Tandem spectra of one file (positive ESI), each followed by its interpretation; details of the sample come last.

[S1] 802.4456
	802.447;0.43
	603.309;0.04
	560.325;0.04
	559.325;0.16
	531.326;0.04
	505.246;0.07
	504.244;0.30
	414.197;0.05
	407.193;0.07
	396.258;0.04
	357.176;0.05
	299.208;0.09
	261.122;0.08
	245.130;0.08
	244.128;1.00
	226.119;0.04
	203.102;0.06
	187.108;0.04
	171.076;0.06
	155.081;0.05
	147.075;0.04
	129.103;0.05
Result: Likely formula C38H59N9O10 ([M+H]+, ion C38H60N9O10+). Class: Carboxylic acids and derivatives. Observed at 3.8 min.
Assigned peaks: 802.447 C38H60N9O10+ (precursor); 299.208 C14H27N4O3+; 261.122 C14H17N2O3+; 171.076 C7H11N2O3+; 155.081 C7H11N2O2+
Possible structures for C38H59N9O10 [M+H]+ (probability): CC(NC(=O)C(N)CCCCN)C(=O)NC(C(=O)N1CCCC1C(=O)NC(Cc1ccc(O)cc1)C(=O)N1CCCC1C(=O)NC(CCC(N)=O)C(=O)O)C(C)C: 52%; CC(N)C(=O)NC(CCCCN)C(=O)NC(C(=O)N1CCCC1C(=O)NC(Cc1ccc(O)cc1)C(=O)N1CCCC1C(=O)NC(CCC(N)=O)C(=O)O)C(C)C (in silico): 4%; something else: 44%

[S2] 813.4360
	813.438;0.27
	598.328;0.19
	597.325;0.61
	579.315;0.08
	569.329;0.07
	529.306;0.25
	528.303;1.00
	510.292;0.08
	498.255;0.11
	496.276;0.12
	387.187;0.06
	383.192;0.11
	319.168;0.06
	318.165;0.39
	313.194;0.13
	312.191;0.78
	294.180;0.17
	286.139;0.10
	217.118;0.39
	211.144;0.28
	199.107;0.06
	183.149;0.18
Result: Likely formula C36H60N8O13 ([M+H]+, ion C36H61N8O13+). Observed at 4.6 min.
Assigned peaks: 813.438 C36H61N8O13+ (precursor); 294.180 C15H24N3O3+; 211.144 C11H19N2O2+; 199.107 C9H15N2O3+; 183.149 C10H19N2O+

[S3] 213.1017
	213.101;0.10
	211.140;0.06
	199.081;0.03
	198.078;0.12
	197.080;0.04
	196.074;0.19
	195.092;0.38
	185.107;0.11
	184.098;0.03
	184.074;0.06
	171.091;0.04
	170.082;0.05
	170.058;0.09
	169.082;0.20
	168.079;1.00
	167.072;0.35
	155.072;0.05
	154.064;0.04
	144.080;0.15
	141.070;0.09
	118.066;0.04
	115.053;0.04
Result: Likely formula C13H12N2O ([M+H]+, ion C13H13N2O+). Observed at 6.0 min.
Assigned peaks: 213.101 C13H13N2O+ (precursor); 198.078 C12H10N2O+•; 196.074 C13H10NO+ (loss of NH3); 195.092 C13H11N2+ (loss of H2O); 185.107 C12H13N2+ (loss of CO); 184.074 C12H10NO+ (loss of CH3N); 168.079 C12H10N+ (loss of CH3NO); 167.072 C12H9N+•; 144.080 C10H10N+ (loss of C3H3NO); 141.070 C11H9+ (loss of C2H4N2O); 115.053 C9H7+ (loss of C4H6N2O)

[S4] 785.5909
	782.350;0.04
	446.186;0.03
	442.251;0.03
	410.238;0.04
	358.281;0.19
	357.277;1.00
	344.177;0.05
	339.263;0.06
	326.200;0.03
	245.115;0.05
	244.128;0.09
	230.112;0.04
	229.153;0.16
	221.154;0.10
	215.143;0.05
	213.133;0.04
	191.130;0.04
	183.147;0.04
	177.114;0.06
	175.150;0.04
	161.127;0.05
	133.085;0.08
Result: The ion is C48H81O8+. Observed at 7.4 min.
Assigned peaks: 357.277 C24H37O2+; 245.115 C15H17O3+; 221.154 C14H21O2+; 215.143 C15H19O+

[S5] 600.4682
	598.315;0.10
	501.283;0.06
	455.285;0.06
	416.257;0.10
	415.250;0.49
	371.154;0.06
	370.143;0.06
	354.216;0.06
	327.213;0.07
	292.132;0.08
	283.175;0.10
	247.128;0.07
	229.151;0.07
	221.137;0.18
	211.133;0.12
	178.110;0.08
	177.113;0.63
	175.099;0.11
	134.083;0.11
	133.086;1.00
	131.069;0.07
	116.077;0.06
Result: The ion is C30H66NO10+. Class: Organooxygen compounds. Observed at 9.0 min.
Assigned peaks: 415.250 C18H39O10+; 283.175 C12H27O7+; 221.137 C10H21O5+; 211.133 C12H19O3+; 177.113 C11H15NO+•; 175.099 C11H13NO+•; 133.086 C6H13O3+; 131.069 C6H11O3+

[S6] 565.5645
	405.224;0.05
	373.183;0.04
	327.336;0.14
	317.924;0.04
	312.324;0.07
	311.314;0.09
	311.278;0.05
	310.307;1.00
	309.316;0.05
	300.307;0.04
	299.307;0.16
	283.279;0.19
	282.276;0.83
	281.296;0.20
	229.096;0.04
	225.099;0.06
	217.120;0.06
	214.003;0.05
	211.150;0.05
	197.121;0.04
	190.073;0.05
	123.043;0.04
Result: Likely formula C36H72N2O2 ([M+H]+, ion C36H73N2O2+). Class: Fatty Acyls. Observed at 10.5 min.
Assigned peaks: 327.336 C20H43N2O+; 312.324 C20H42NO+; 310.307 C20H40NO+; 309.316 C21H41O+; 299.307 C18H39N2O+; 281.296 C18H37N2+; 123.043 C7H7O2+
Possible structures for C36H72N2O2 [M+H]+ (probability): N-[2-(hexadecanoylamino)ethyl]octadecanamide, CCCCCCCCCCCCCCCCCC(=O)NCCNC(=O)CCCCCCCCCCCCCCC: 53%; something else: 47%

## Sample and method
Sample origin: Staphylococcus aureus
MS platform: maXis
Treatment: monoculture
Medium: BHI liquid medium
Setting: anaerobic culture
Strain: JE2
Material: culture supernatant XAD16 extract
Method: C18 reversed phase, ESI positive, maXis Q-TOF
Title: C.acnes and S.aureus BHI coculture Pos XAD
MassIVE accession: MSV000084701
